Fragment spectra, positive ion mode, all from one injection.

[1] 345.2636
69.070 ; intensité 24 C5H9+
81.070 ; intensité 12 C6H9+
83.086 ; intensité 16 C6H11+
95.086 ; intensité 10 C7H11+
97.065 ; intensité 19 C6H9O+
97.101 ; intensité 12 C7H13+
111.081 ; intensité 50 C7H11O+
115.075 ; intensité 12 C6H11O2+
121.101 ; intensité 30 C9H13+
125.060 ; intensité 28 C7H9O2+
125.096 ; intensité 12 C8H13O+
129.091 ; intensité 29 C7H13O2+
133.101 ; intensité 14 C10H13+
135.117 ; intensité 10 C10H15+
139.112 ; intensité 31 C9H15O+
143.070 ; intensité 100 C7H11O3+
145.101 ; intensité 10 C11H13+
147.117 ; intensité 14 C11H15+
157.086 ; intensité 16 C8H13O3+
161.081 ; intensité 14 C7H13O4+
175.097 ; intensité 51 C8H15O4+
189.112 ; intensité 18 C9H17O4+
203.128 ; intensité 12 C10H19O4+
217.080 ; intensité 12
217.144 ; intensité 19 C11H21O4+
263.201 ; intensité 52 C17H27O2+ (loss of C2H10O3)
277.217 ; intensité 14 C18H29O2+ (loss of CH8O3)
295.227 ; intensité 13 C18H31O3+ (loss of CH6O2)
Identity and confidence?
Likely formula C19H36O5 ([M+H]+, ion C19H37O5+). Confidence 0.96. Retention 1288 s.

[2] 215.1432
57.070 ; intensité 2 C4H9+
69.070 ; intensité 2 C5H9+
81.070 ; intensité 5 C6H9+
83.086 ; intensité 2 C6H11+
95.086 ; intensité 7 C7H11+
105.070 ; intensité 2 C8H9+
107.086 ; intensité 2 C8H11+
109.101 ; intensité 6 C8H13+
119.086 ; intensité 4 C9H11+ (loss of C6H8O)
123.080 ; intensité 4 C8H11O+ (loss of C7H8)
123.117 ; intensité 3 C9H15+ (loss of C6H4O)
127.112 ; intensité 11 C8H15O+ (loss of C7H4)
133.101 ; intensité 2 C10H13+ (loss of C5H6O)
137.096 ; intensité 4 C9H13O+ (loss of C6H6)
137.133 ; intensité 10
147.117 ; intensité 6 C11H15+ (loss of C4H4O)
151.148 ; intensité 2
155.143 ; intensité 3
161.133 ; intensité 2 C12H17+ (loss of C3H2O)
165.091 ; intensité 3
165.127 ; intensité 2 C11H17O+ (loss of C4H2)
173.096 ; intensité 2 C12H13O+ (loss of C3H6)
173.132 ; intensité 6 C13H17+ (loss of C2H2O)
183.138 ; intensité 3
187.148 ; intensité 2 C14H19+ (loss of CO)
200.120 ; intensité 2 C14H16O+•
201.149 ; intensité 7
215.143 ; intensité 100 precursor
Identity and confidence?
Composition C15H19O+; not identified further. Confidence 1.00. Retention 1289 s.

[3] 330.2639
95.049 ; intensité 5 C6H7O+
95.086 ; intensité 8 C7H11+
119.086 ; intensité 7 C9H11+
121.101 ; intensité 8 C9H13+
123.117 ; intensité 7 C9H15+
126.063 ; intensité 4
135.117 ; intensité 5 C10H15+
135.157 ; intensité 5
155.000 ; intensité 6
172.112 ; intensité 5 C12H14N+
195.022 ; intensité 5
235.206 ; intensité 7 C16H27O+ (loss of C2H9NO3)
253.217 ; intensité 17 C16H29O2+ (loss of C2H7NO2)
263.201 ; intensité 55 C17H27O2+ (loss of CH9NO2)
281.174 ; intensité 6
281.211 ; intensité 100 C17H29O3+ (loss of CH7NO)
295.227 ; intensité 5 C18H31O3+ (loss of H2O + NH3)
313.238 ; intensité 6 C18H33O4+ (loss of NH3)
What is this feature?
Composition C18H36NO4+; not identified further. Confidence 1.00. Retention 1290 s.

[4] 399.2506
55.055 ; intensité 13 C4H7+
57.070 ; intensité 30 C4H9+ from *CCCC
59.049 ; intensité 2
83.086 ; intensité 18 C6H11+
98.984 ; intensité 8 H4O4P+
101.096 ; intensité 39 C6H13O+ from *CCOCCCC
125.000 ; intensité 4 C2H6O4P+
139.180 ; intensité 1
143.010 ; intensité 12 C2H8O5P+
173.132 ; intensité 1
199.073 ; intensité 100 C6H16O5P+
225.088 ; intensité 3
243.100 ; intensité 4
289.216 ; intensité 2
299.162 ; intensité 58 C12H28O6P+ from *OP(=O)(OCCOCCCC)OCCOCCCC
317.211 ; intensité 2
335.222 ; intensité 3
399.250 ; intensité 18 precursor
What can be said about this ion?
[M+H]+ of C18H39O7P: Tri(butoxyethyl)phosphate, CCCCOCCOP(=O)(OCCOCCCC)OCCOCCCC. Confidence 0.97. Retention 1291 s.
Possible structures for C18H39O7P [M+H]+ (probability): Tri(butoxyethyl)phosphate, CCCCOCCOP(=O)(OCCOCCCC)OCCOCCCC (97%) | something else (3%)

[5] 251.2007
59.049 ; intensité 13 C3H7O+
81.070 ; intensité 8 C6H9+
93.070 ; intensité 5 C7H9+
95.086 ; intensité 17 C7H11+
107.086 ; intensité 11 C8H11+
109.101 ; intensité 23 C8H13+
117.091 ; intensité 6 C6H13O2+
121.065 ; intensité 5 C8H9O+
121.101 ; intensité 13 C9H13+
123.117 ; intensité 10 C9H15+
135.117 ; intensité 12 C10H15+
137.133 ; intensité 9 C10H17+
145.101 ; intensité 7
149.096 ; intensité 5 C10H13O+
149.133 ; intensité 11 C11H17+
173.133 ; intensité 9 C13H17+ (loss of C3H10O2)
177.164 ; intensité 5 C13H21+ (loss of C3H6O2)
181.122 ; intensité 5 C11H17O2+ (loss of C5H10)
189.164 ; intensité 5 C14H21+ (loss of C2H6O2)
191.143 ; intensité 7 C13H19O+ (loss of C3H8O)
191.180 ; intensité 100 C14H23+ (loss of C2H4O2)
195.138 ; intensité 6 C12H19O2+ (loss of C4H8)
201.164 ; intensité 5 C15H21+ (loss of CH6O2)
215.180 ; intensité 12 C16H23+ (loss of 2 H2O)
219.138 ; intensité 7
233.153 ; intensité 5
233.190 ; intensité 28 C16H25O+ (loss of H2O)
251.201 ; intensité 56 precursor
Identity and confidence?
Composition C16H27O2+; not identified further. Confidence 1.00. Retention 1293 s.

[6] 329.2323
81.070 ; intensité 3
93.070 ; intensité 3
95.086 ; intensité 5 C7H11+
97.065 ; intensité 3
98.984 ; intensité 2
107.086 ; intensité 3
109.101 ; intensité 2
113.060 ; intensité 5 C6H9O2+
121.101 ; intensité 4
125.060 ; intensité 5 C7H9O2+
135.117 ; intensité 5 C10H15+
137.096 ; intensité 2
149.096 ; intensité 3
153.091 ; intensité 2
177.164 ; intensité 5 C13H21+
195.175 ; intensité 31 C13H23O+
201.164 ; intensité 4
209.190 ; intensité 3
211.148 ; intensité 5 C16H19+
219.174 ; intensité 4
229.159 ; intensité 3
237.185 ; intensité 12 C15H25O2+ (loss of C3H8O3)
247.170 ; intensité 8 C16H23O2+ (loss of C2H10O3)
265.180 ; intensité 41 C16H25O3+ (loss of C2H8O2)
269.211 ; intensité 4 C16H29O3+ (loss of C2H4O2)
283.191 ; intensité 100 C16H27O4+ (loss of C2H6O)
297.185 ; intensité 3
297.206 ; intensité 6 C17H29O4+ (loss of CH4O)
Which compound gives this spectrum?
Likely formula C18H32O5 ([M+H]+, ion C18H33O5+). Confidence 0.89. Retention 1294 s.

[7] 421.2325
69.084 ; intensité 1
74.065 ; intensité 1
97.971 ; intensité 1
117.080 ; intensité 1
118.845 ; intensité 1
133.885 ; intensité 1
141.089 ; intensité 2 C6H14NaO2+
146.982 ; intensité 19 C2H5NaO4P+
203.044 ; intensité 5 C6H13NaO4P+
205.070 ; intensité 1
219.987 ; intensité 1
221.055 ; intensité 10 C6H15NaO5P+
285.861 ; intensité 1
321.144 ; intensité 28 C12H27NaO6P+
337.846 ; intensité 1
421.232 ; intensité 100 precursor
Best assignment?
Likely formula C18H39O7P ([M+Na]+, ion C18H39NaO7P+). Confidence 1.00. Retention 1295 s.
Possible structures for C18H39O7P [M+Na]+ (probability): Tri(butoxyethyl)phosphate, CCCCOCCOP(=O)(OCCOCCCC)OCCOCCCC (17%) | something else (83%)

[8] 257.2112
69.070 ; intensité 24 C5H9+
81.070 ; intensité 22 C6H9+
83.086 ; intensité 33 C6H11+
95.086 ; intensité 55 C7H11+
97.101 ; intensité 32 C7H13+
107.086 ; intensité 14 C8H11+
109.101 ; intensité 55 C8H13+
111.117 ; intensité 12 C8H15+
119.086 ; intensité 12 C9H11+
121.101 ; intensité 11 C9H13+
123.117 ; intensité 41 C9H15+
127.075 ; intensité 11 C7H11O2+
133.101 ; intensité 28 C10H13+
135.117 ; intensité 22 C10H15+
141.091 ; intensité 12 C8H13O2+
147.117 ; intensité 28
149.133 ; intensité 35
151.112 ; intensité 18
155.107 ; intensité 13 C9H15O2+
161.133 ; intensité 12 C12H17+ (loss of C3H12O3)
165.164 ; intensité 23 C12H21+ (loss of C3H8O3)
179.180 ; intensité 73 C13H23+ (loss of C2H6O3)
189.164 ; intensité 100 C14H21+ (loss of CH8O3)
197.133 ; intensité 13
197.190 ; intensité 36 C13H25O+ (loss of C2H4O2)
207.175 ; intensité 59 C14H23O+ (loss of CH6O2)
225.185 ; intensité 74 C14H25O2+ (loss of CH4O)
243.196 ; intensité 48 C14H27O3+ (loss of CH2)
Annotation?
Likely formula C15H28O3 ([M+H]+, ion C15H29O3+). Confidence 0.98. Retention 1296 s.

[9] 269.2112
69.070 ; intensité 20 C5H9+
83.086 ; intensité 20 C6H11+
85.065 ; intensité 17 C5H9O+
95.086 ; intensité 45 C7H11+
97.101 ; intensité 15 C7H13+
107.086 ; intensité 38 C8H11+
109.101 ; intensité 46 C8H13+
111.081 ; intensité 16 C7H11O+
111.117 ; intensité 23 C8H15+
121.101 ; intensité 49 C9H13+
123.117 ; intensité 36 C9H15+
135.117 ; intensité 37 C10H15+
137.133 ; intensité 15 C10H17+
149.133 ; intensité 35 C11H17+
151.148 ; intensité 32 C11H19+
161.133 ; intensité 19
167.143 ; intensité 20 C11H19O+
177.164 ; intensité 41 C13H21+ (loss of C3H8O3)
191.180 ; intensité 100 C14H23+ (loss of C2H6O3)
195.138 ; intensité 15 C12H19O2+ (loss of C4H10O)
195.175 ; intensité 51 C13H23O+ (loss of C3H6O2)
201.164 ; intensité 20 C15H21+ (loss of CH8O3)
209.190 ; intensité 39 C14H25O+ (loss of C2H4O2)
219.174 ; intensité 54 C15H23O+ (loss of CH6O2)
237.149 ; intensité 15
237.185 ; intensité 76 C15H25O2+ (loss of CH4O)
251.200 ; intensité 17 C16H27O2+ (loss of H2O)
269.210 ; intensité 24 precursor
What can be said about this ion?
Likely formula C16H28O3 ([M+H]+, ion C16H29O3+). Confidence 0.82. Retention 1297 s.

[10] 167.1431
55.055 ; intensité 5 C4H7+
57.034 ; intensité 2 C3H5O+
57.070 ; intensité 1 C4H9+
67.054 ; intensité 5 C5H7+
69.070 ; intensité 14 C5H9+ (loss of C6H10O)
71.049 ; intensité 4 C4H7O+ (loss of C7H12)
79.054 ; intensité 3 C6H7+ (loss of C5H12O)
81.070 ; intensité 10 C6H9+ (loss of C5H10O)
83.049 ; intensité 3 C5H7O+ (loss of C6H12)
83.086 ; intensité 17 C6H11+ (loss of C5H8O)
85.065 ; intensité 3 C5H9O+ (loss of C6H10)
93.070 ; intensité 12 C7H9+ (loss of C4H10O)
95.086 ; intensité 8 C7H11+ (loss of C4H8O)
97.065 ; intensité 10 C6H9O+ (loss of C5H10)
97.101 ; intensité 3 C7H13+ (loss of C4H6O)
107.086 ; intensité 14 C8H11+ (loss of C3H8O)
109.065 ; intensité 1
109.101 ; intensité 9 C8H13+ (loss of C3H6O)
111.020 ; intensité 1
111.081 ; intensité 9 C7H11O+ (loss of C4H8)
121.101 ; intensité 11 C9H13+ (loss of C2H6O)
123.117 ; intensité 5 C9H15+ (loss of C2H4O)
125.096 ; intensité 4 C8H13O+ (loss of C3H6)
139.075 ; intensité 1
149.037 ; intensité 1
149.096 ; intensité 1
149.133 ; intensité 69 C11H17+ (loss of H2O)
167.143 ; intensité 100 precursor
Which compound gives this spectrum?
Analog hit: 12-Hydroxy lauric acid | O=C(O)CCCCCCCCCCCO | [M+H-2H2O]+ | delta -14.0157 | -CH2. That gives C11H19O+. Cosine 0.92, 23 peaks. Co-elutes with scan 9, which gives this ion as a fragment: possibly formed in the source. Retention 1298 s.

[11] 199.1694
55.055 ; intensité 6 C4H7+
57.070 ; intensité 5 C4H9+
67.054 ; intensité 5 C5H7+
69.070 ; intensité 32 C5H9+
71.049 ; intensité 3 C4H7O+
71.086 ; intensité 2 C5H11+
79.054 ; intensité 3 C6H7+
81.070 ; intensité 11 C6H9+
83.049 ; intensité 3 C5H7O+
83.086 ; intensité 36 C6H11+
85.065 ; intensité 3 C5H9O+
93.070 ; intensité 18 C7H9+
95.086 ; intensité 9 C7H11+
97.065 ; intensité 15 C6H9O+
97.101 ; intensité 9 C7H13+
107.086 ; intensité 19 C8H11+ (loss of C4H12O2)
109.101 ; intensité 10 C8H13+ (loss of C4H10O2)
111.081 ; intensité 13 C7H11O+ (loss of C5H12O)
111.117 ; intensité 9
115.076 ; intensité 2 C6H11O2+ (loss of C6H12)
121.101 ; intensité 17 C9H13+ (loss of C3H10O2)
123.117 ; intensité 5 C9H15+ (loss of C3H8O2)
125.096 ; intensité 5 C8H13O+ (loss of C4H10O)
125.133 ; intensité 7 C9H17+ (loss of C3H6O2)
129.091 ; intensité 2 C7H13O2+ (loss of C5H10)
149.133 ; intensité 100 C11H17+ (loss of CH6O2)
167.143 ; intensité 59 C11H19O+ (loss of CH4O)
199.170 ; intensité 12 precursor
Annotation?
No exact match. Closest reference: Dodecanedioic acid, O=C(O)CCCCCCCCCCC(=O)O ([M+H]+ 231.1591), shifted by -31.9898 (-O2). Formula C12H22O2, [M+H]+. Probably two oxygens fewer; the site is not known. The link is tentative. Retention 1299 s.

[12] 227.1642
55.055 ; intensité 10 C4H7+
67.054 ; intensité 12 C5H7+
69.070 ; intensité 29 C5H9+
71.049 ; intensité 4 C4H7O+
79.054 ; intensité 6 C6H7+
81.070 ; intensité 27 C6H9+
83.049 ; intensité 4 C5H7O+
83.086 ; intensité 37 C6H11+
85.065 ; intensité 4 C5H9O+
93.070 ; intensité 34 C7H9+
95.086 ; intensité 17 C7H11+
97.065 ; intensité 17 C6H9O+
97.101 ; intensité 11 C7H13+
107.086 ; intensité 25 C8H11+
109.101 ; intensité 11 C8H13+
111.081 ; intensité 15 C7H11O+
121.101 ; intensité 19 C9H13+
123.117 ; intensité 5 C9H15+
125.096 ; intensité 6 C8H13O+
125.133 ; intensité 6 C9H17+
131.086 ; intensité 6 C10H11+ (loss of C3H12O3)
133.101 ; intensité 6 C10H13+ (loss of C3H10O3)
135.117 ; intensité 13 C10H15+ (loss of C3H8O3)
149.133 ; intensité 100 C11H17+ (loss of C2H6O3)
159.117 ; intensité 20 C12H15+ (loss of CH8O3)
167.143 ; intensité 35 C11H19O+ (loss of C2H4O2)
177.128 ; intensité 11
195.138 ; intensité 4
What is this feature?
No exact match. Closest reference: Dodecanedioic acid, O=C(O)CCCCCCCCCCC(=O)O ([M+H-H2O]+ 213.1485), shifted by +14.0157 (+CH2). That gives C13H23O3+. Most simply one more CH2 (methylated form or homolog), position undetermined. The link is tentative. Retention 1299 s.

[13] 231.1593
57.070 ; intensité 4 C4H9+
67.054 ; intensité 5 C5H7+
69.070 ; intensité 12 C5H9+
81.070 ; intensité 13 C6H9+
83.086 ; intensité 19 C6H11+
93.070 ; intensité 12 C7H9+
95.086 ; intensité 11 C7H11+
97.065 ; intensité 13 C6H9O+
97.101 ; intensité 5 C7H13+
107.086 ; intensité 9 C8H11+
109.101 ; intensité 8 C8H13+
111.081 ; intensité 13 C7H11O+
115.076 ; intensité 5 C6H11O2+
121.101 ; intensité 11 C9H13+
125.096 ; intensité 5 C8H13O+
125.133 ; intensité 5 C9H17+
133.101 ; intensité 5 C10H13+ (loss of C2H10O4)
135.117 ; intensité 10 C10H15+ (loss of C2H8O4)
139.112 ; intensité 6 C9H15O+ (loss of C3H8O3)
149.133 ; intensité 88 C11H17+ (loss of CH6O4)
159.117 ; intensité 14 C12H15+ (loss of H8O4)
167.143 ; intensité 51 C11H19O+ (loss of CH2O2 + H2O)
177.128 ; intensité 10 C12H17O+ (loss of 3 H2O)
185.154 ; intensité 4 C11H21O2+ (loss of CH2O2)
195.138 ; intensité 8 C12H19O2+ (loss of 2 H2O)
213.149 ; intensité 4 C12H21O3+ (loss of H2O)
217.144 ; intensité 7 C11H21O4+ (loss of CH2)
231.160 ; intensité 100 precursor
Annotation?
Composition C12H23O4+; not identified further. May be an in-source fragment. Confidence 1.00. Retention 1299 s.

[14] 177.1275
67.054 ; intensité 3 C5H7+
79.054 ; intensité 6 C6H7+ (loss of C6H10O)
81.070 ; intensité 8 C6H9+ (loss of C6H8O)
85.065 ; intensité 1
91.054 ; intensité 6 C7H7+ (loss of C5H10O)
93.070 ; intensité 16 C7H9+ (loss of C5H8O)
95.049 ; intensité 2 C6H7O+ (loss of C6H10)
95.086 ; intensité 2 C7H11+ (loss of C5H6O)
97.065 ; intensité 2 C6H9O+ (loss of C6H8)
99.080 ; intensité 2 C6H11O+ (loss of C6H6)
101.060 ; intensité 2
105.070 ; intensité 3 C8H9+ (loss of C4H8O)
107.086 ; intensité 4 C8H11+ (loss of C4H6O)
109.065 ; intensité 1
117.070 ; intensité 7 C9H9+ (loss of C3H8O)
119.086 ; intensité 1
121.065 ; intensité 1
121.102 ; intensité 4 C9H13+ (loss of C3H4O)
131.086 ; intensité 9 C10H11+ (loss of C2H6O)
133.101 ; intensité 17 C10H13+ (loss of C2H4O)
135.081 ; intensité 2 C9H11O+ (loss of C3H6)
135.117 ; intensité 7 C10H15+ (loss of C2H2O)
149.024 ; intensité 21
149.096 ; intensité 1
149.133 ; intensité 9 C11H17+ (loss of CO)
159.080 ; intensité 2
159.117 ; intensité 40 C12H15+ (loss of H2O)
177.128 ; intensité 100 precursor
Identity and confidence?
Composition C12H17O+; not identified further. Confidence 1.00. Retention 1300 s.

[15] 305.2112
81.070 ; intensité 4
95.086 ; intensité 4
105.070 ; intensité 3
107.086 ; intensité 3
109.102 ; intensité 4 C8H13+
119.086 ; intensité 16 C9H11+
121.102 ; intensité 5 C9H13+
131.086 ; intensité 3
133.102 ; intensité 9 C10H13+
135.080 ; intensité 3
135.117 ; intensité 3
145.102 ; intensité 5 C11H13+
149.096 ; intensité 3
161.096 ; intensité 16 C11H13O+
171.117 ; intensité 5 C13H15+
187.148 ; intensité 4
193.050 ; intensité 4
213.128 ; intensité 3
220.220 ; intensité 4
231.138 ; intensité 4 C15H19O2+ (loss of C4H10O)
245.154 ; intensité 3
245.190 ; intensité 21 C17H25O+ (loss of C2H4O2)
255.175 ; intensité 8 C18H23O+ (loss of CH6O2)
273.149 ; intensité 4
273.185 ; intensité 100 C18H25O2+ (loss of CH4O)
287.200 ; intensité 4 C19H27O2+ (loss of H2O)
287.941 ; intensité 3
305.211 ; intensité 27 precursor
Best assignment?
Composition C19H29O3+; not identified further. Confidence 1.00. Retention 1301 s.

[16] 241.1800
57.070 ; intensité 23 C4H9+
69.070 ; intensité 36 C5H9+
81.070 ; intensité 37 C6H9+
83.086 ; intensité 28 C6H11+
93.070 ; intensité 32 C7H9+
95.086 ; intensité 85 C7H11+
97.065 ; intensité 19 C6H9O+
97.101 ; intensité 23 C7H13+
107.086 ; intensité 38 C8H11+
109.101 ; intensité 100 C8H13+
111.081 ; intensité 21 C7H11O+
111.117 ; intensité 19 C8H15+
121.101 ; intensité 52 C9H13+
123.117 ; intensité 71 C9H15+
125.060 ; intensité 33 C7H9O2+
135.117 ; intensité 44 C10H15+
139.076 ; intensité 99 C8H11O2+
149.133 ; intensité 31 C11H17+ (loss of C3H8O3)
151.148 ; intensité 19
153.091 ; intensité 87 C9H13O2+ (loss of C5H12O)
163.148 ; intensité 63
165.164 ; intensité 26
181.159 ; intensité 25
191.143 ; intensité 21
191.180 ; intensité 61
209.154 ; intensité 37
209.190 ; intensité 31
241.180 ; intensité 32 precursor
Annotation?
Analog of FA 14:1; mass difference +13.9793, +O -H2. Ion C14H25O3+, neutral C14H24O3. The link is tentative. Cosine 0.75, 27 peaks. Retention 1302 s.

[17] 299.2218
57.070 ; intensité 24 C4H9+
81.070 ; intensité 26 C6H9+
93.070 ; intensité 25 C7H9+
95.086 ; intensité 31 C7H11+
97.101 ; intensité 20 C7H13+
107.086 ; intensité 26 C8H11+
109.101 ; intensité 51 C8H13+
119.086 ; intensité 18 C9H11+
133.101 ; intensité 34 C10H13+
135.117 ; intensité 21 C10H15+
137.096 ; intensité 19 C9H13O+
137.133 ; intensité 21 C10H17+
147.117 ; intensité 19 C11H15+
151.112 ; intensité 18 C10H15O+
189.164 ; intensité 27 C14H21+
199.149 ; intensité 28 C15H19+
203.180 ; intensité 51 C15H23+ (loss of C2H8O4)
207.175 ; intensité 22 C14H23O+ (loss of C3H8O3)
217.159 ; intensité 33 C15H21O+ (loss of C2H10O3)
217.874 ; intensité 31
221.190 ; intensité 52 C15H25O+ (loss of C2H6O3)
235.169 ; intensité 72 C15H23O2+ (loss of C2H8O2)
239.201 ; intensité 18 C15H27O2+ (loss of C2H4O2)
249.185 ; intensité 100 C16H25O2+ (loss of CH6O2)
253.195 ; intensité 24
267.196 ; intensité 73 C16H27O3+ (loss of CH4O)
281.211 ; intensité 33 C17H29O3+ (loss of H2O)
299.219 ; intensité 17 precursor
Best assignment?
Composition C17H31O4+; not identified further. Confidence 1.00. Retention 1304 s.

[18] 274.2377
55.055 ; intensité 2
67.054 ; intensité 1
81.070 ; intensité 6 C6H9+
83.086 ; intensité 8 C6H11+
93.070 ; intensité 1
95.086 ; intensité 13 C7H11+
97.101 ; intensité 8 C7H13+
107.086 ; intensité 3
109.101 ; intensité 13 C8H13+
111.081 ; intensité 2
121.101 ; intensité 2
123.117 ; intensité 10 C9H15+
125.096 ; intensité 2
133.101 ; intensité 3
137.132 ; intensité 1
141.091 ; intensité 2
147.117 ; intensité 3
149.133 ; intensité 3
161.133 ; intensité 1
165.164 ; intensité 2
179.180 ; intensité 14 C13H23+ (loss of C2H9NO3)
189.164 ; intensité 14 C14H21+ (loss of CH11NO3)
197.190 ; intensité 5 C13H25O+ (loss of C2H7NO2)
207.175 ; intensité 7 C14H23O+ (loss of CH9NO2)
219.273 ; intensité 2
225.185 ; intensité 7 C14H25O2+ (loss of CH7NO)
243.196 ; intensité 100 C14H27O3+ (loss of CH5N)
257.211 ; intensité 11 C15H29O3+ (loss of NH3)
Best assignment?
Likely formula C15H28O3 ([M+NH4]+, ion C15H32NO3+). Confidence 0.99. Retention 1307 s.

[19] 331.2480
81.070 ; intensité 10 C6H9+
83.086 ; intensité 6 C6H11+
90.055 ; intensité 11
95.085 ; intensité 11 C7H11+
97.101 ; intensité 7 C7H13+
107.086 ; intensité 9 C8H11+
109.101 ; intensité 11 C8H13+
119.086 ; intensité 6 C9H11+
121.102 ; intensité 15 C9H13+
123.117 ; intensité 7 C9H15+
133.101 ; intensité 11 C10H13+
135.117 ; intensité 12 C10H15+
137.096 ; intensité 9 C9H13O+
147.117 ; intensité 11 C11H15+
151.112 ; intensité 11 C10H15O+
169.104 ; intensité 11
170.108 ; intensité 16 C13H14+•
203.180 ; intensité 25 C15H23+
213.164 ; intensité 9 C16H21+
221.190 ; intensité 32 C15H25O+
229.125 ; intensité 7
230.129 ; intensité 15
231.175 ; intensité 16 C16H23O+
247.155 ; intensité 10 C12H23O5+ (loss of C6H12)
249.185 ; intensité 100 C16H25O2+ (loss of C2H10O3)
271.191 ; intensité 7 C15H27O4+ (loss of C3H8O)
281.211 ; intensité 27 C17H29O3+ (loss of CH6O2)
299.222 ; intensité 16 C17H31O4+ (loss of CH4O)
Annotation?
Likely formula C18H34O5 ([M+H]+, ion C18H35O5+). Likely class: Fatty Acyls. Confidence 0.96. Retention 1307 s.
Possible structures for C18H34O5 [M+H]+ (probability): COC(=O)CCCCCCCC(O)CCCCCCC(=O)OC (in silico) (12%) | something else (88%)

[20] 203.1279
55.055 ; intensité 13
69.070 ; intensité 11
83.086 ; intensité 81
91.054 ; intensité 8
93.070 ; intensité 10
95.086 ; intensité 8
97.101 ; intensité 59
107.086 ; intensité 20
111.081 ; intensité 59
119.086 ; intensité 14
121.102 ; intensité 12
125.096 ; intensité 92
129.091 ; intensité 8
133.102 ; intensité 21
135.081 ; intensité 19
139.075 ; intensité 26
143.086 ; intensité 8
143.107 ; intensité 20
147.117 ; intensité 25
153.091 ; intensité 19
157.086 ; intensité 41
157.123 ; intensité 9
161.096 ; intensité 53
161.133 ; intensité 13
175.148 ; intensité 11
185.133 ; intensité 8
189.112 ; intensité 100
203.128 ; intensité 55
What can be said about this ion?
No confident match or formula. Retention 1308 s.

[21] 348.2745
56.938 ; intensité 5
105.942 ; intensité 6
107.086 ; intensité 9 C8H11+
121.101 ; intensité 16 C9H13+
133.101 ; intensité 11 C10H13+
135.117 ; intensité 9 C10H15+
137.096 ; intensité 7 C9H13O+
139.112 ; intensité 7 C9H15O+
173.081 ; intensité 7 C8H13O4+
182.061 ; intensité 6
187.097 ; intensité 7 C9H15O4+
203.180 ; intensité 21 C15H23+
207.174 ; intensité 6
213.164 ; intensité 8
221.190 ; intensité 24 C15H25O+
230.062 ; intensité 5
231.175 ; intensité 12 C16H23O+
246.970 ; intensité 6
249.185 ; intensité 100 C16H25O2+ (loss of C2H13NO3)
267.196 ; intensité 6 C16H27O3+ (loss of C2H11NO2)
281.212 ; intensité 44 C17H29O3+ (loss of CH9NO2)
285.207 ; intensité 9 C16H29O4+ (loss of C2H9NO)
299.222 ; intensité 33 C17H31O4+ (loss of CH7NO)
313.238 ; intensité 14 C18H33O4+ (loss of H2O + NH3)
315.689 ; intensité 5
328.752 ; intensité 5
331.247 ; intensité 6
332.242 ; intensité 6
Best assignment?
Tentative composition C18H38NO5+. Confidence 0.88. Retention 1309 s.

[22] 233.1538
105.070 ; intensité 3 C8H9+
107.085 ; intensité 4 C8H11+
109.029 ; intensité 42 C6H5O2+
109.101 ; intensité 3 C8H13+
119.086 ; intensité 3 C9H11+
121.101 ; intensité 4 C9H13+
131.086 ; intensité 3 C10H11+
135.117 ; intensité 6 C10H15+ (loss of C5H6O2)
146.992 ; intensité 2
149.133 ; intensité 4 C11H17+ (loss of C4H4O2)
159.117 ; intensité 10 C12H15+ (loss of C3H6O2)
169.995 ; intensité 4
173.132 ; intensité 13 C13H17+ (loss of C2H4O2)
177.091 ; intensité 3 C11H13O2+ (loss of C4H8)
187.148 ; intensité 4 C14H19+ (loss of CH2O2)
200.965 ; intensité 3
201.127 ; intensité 3 C14H17O+ (loss of CH4O)
201.892 ; intensité 3
215.143 ; intensité 4 C15H19O+ (loss of H2O)
215.180 ; intensité 13
233.154 ; intensité 100 precursor
Identity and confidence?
Composition C15H21O2+; not identified further. Confidence 1.00. Retention 1312 s.

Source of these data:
Listed for the study as a whole: Synechococcus, environmental samples
MS platform: Q Exactive HF
Preparation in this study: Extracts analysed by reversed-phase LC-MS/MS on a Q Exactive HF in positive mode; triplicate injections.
Study design: Interlaboratory comparison of LC-MS/MS analysis of marine dissolved organic matter (DOM) and an algae extract. Samples include an algae extract, a marine DOM sample, and mixtures of the two at different ratios, with QC mix and water blanks.
Sample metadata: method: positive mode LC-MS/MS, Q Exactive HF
Title: DOM Interlab-LCMS 2021 - Lab24
